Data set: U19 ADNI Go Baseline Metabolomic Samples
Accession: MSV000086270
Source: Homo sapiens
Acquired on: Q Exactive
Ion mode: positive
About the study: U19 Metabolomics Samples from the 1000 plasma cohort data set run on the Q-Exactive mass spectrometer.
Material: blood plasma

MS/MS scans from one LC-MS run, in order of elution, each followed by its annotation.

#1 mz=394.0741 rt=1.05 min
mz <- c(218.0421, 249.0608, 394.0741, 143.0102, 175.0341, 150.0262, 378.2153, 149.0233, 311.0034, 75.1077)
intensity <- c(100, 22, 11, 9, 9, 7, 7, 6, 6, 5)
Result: Ion C15H17NNaO10+, likely [M+Na]+ of C15H17NO10; structure open.
Assigned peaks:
  394.0741 precursor
  311.0034 C12H7O10+
  249.0608 C9H13O8+
  218.0421 C9H9NNaO4+
  149.0233 C8H5O3+
  143.0102 C7H4NaO2+
Ranked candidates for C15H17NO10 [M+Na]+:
  O=C(O)CNC(=O)c1ccccc1OC1OC(C(=O)O)C(O)C(O)C1O 0.20
  salicyluric beta-glucuronide, O=C(CNC(=O)c1ccccc1O)OC1OC(C(=O)O)C(O)C(O)C1O 0.04
  none of these 0.76

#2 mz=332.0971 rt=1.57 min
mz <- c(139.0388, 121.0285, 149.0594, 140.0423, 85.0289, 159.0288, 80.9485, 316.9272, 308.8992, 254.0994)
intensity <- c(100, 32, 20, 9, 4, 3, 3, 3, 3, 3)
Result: Ion C13H18NO9+, likely [M+NH4]+ of C13H14O9; structure open. Class: Organooxygen compounds.
Assigned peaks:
  149.0594 C9H9O2+
  139.0388 C7H7O3+
  121.0285 C7H5O2+
Ranked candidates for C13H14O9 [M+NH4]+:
  1-Salicylate glucuronide, O=C(O)c1ccccc1OC1OC(C(=O)O)C(O)C(O)C1O 0.24
  Salicylacyl glucuronide, O=C(OC1OC(C(=O)O)C(O)C(O)C1O)c1ccccc1O 0.13
  O=C(O)c1ccc(OC2OC(C(=O)O)C(O)C(O)C2O)cc1 0.05
  none of these 0.58

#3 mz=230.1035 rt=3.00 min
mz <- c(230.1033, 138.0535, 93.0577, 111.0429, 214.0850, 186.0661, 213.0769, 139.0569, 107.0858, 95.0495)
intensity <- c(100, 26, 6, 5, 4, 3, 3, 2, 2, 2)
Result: Ion formula probably C11H12N5O+.
Assigned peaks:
  230.1033 precursor
  214.0850 C11H10N4O+•
  213.0769 C11H9N4O+
  186.0661 C10H8N3O+
  138.0535 C5H6N4O+•
  111.0429 C4H5N3O+•
  107.0858 C8H11+
  95.0495 C6H7O+
  93.0577 C6H7N+•

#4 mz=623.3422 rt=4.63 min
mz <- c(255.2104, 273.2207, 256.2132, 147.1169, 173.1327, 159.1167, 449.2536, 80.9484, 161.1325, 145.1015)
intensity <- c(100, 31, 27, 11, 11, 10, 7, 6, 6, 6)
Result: Ion C33H51O11+, likely [M+H]+ of C33H50O11; structure open. Class: Steroids and steroid derivatives.
Assigned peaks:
  449.2536 C25H37O7+
  273.2207 C19H29O+
  255.2104 C19H27+
  173.1327 C13H17+
  161.1325 C12H17+
  159.1167 C12H15+
  147.1169 C11H15+
  145.1015 C11H13+
Ranked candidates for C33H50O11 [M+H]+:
  CC1C2C(CC3C4CCC5CC(OC6OC(C(=O)O)C(O)C(O)C6O)CCC5(C)C4CCC32C)OC12CCC(C(=O)O)CO2 (in silico) 0.14
  none of these 0.86

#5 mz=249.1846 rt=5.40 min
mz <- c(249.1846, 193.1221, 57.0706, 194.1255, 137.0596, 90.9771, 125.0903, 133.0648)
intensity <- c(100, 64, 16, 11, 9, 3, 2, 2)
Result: Ion C16H25O2+, likely [M+H]+ of C16H24O2; structure open.
Assigned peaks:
  249.1846 precursor
  193.1221 C12H17O2+
  137.0596 C8H9O2+
  57.0706 C4H9+
Ranked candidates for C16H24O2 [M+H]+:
  3',5'-Bis(tert-butyl)-4'-hydroxyacetophenone, CC(=O)c1cc(C(C)(C)C)c(O)c(C(C)(C)C)c1 0.42
  1-(3,5-dibutyl-4-hydroxyphenyl)ethanone, CCCCc1cc(C(C)=O)cc(CCCC)c1O 0.03
  none of these 0.55

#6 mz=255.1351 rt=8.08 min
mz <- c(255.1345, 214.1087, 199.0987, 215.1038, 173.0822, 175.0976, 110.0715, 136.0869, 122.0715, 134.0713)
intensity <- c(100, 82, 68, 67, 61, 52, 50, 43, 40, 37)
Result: Ion formula C13H15N6+; adduct and structure open. Another ion of the same compound would help confirm this.
Assigned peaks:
  255.1345 precursor
  215.1038 C10H11N6+
  214.1087 C11H12N5+
  199.0987 C11H11N4+
  175.0976 C9H11N4+
  173.0822 C9H9N4+
  136.0869 C7H10N3+
  134.0713 C7H8N3+
  122.0715 C6H8N3+
  110.0715 C5H8N3+
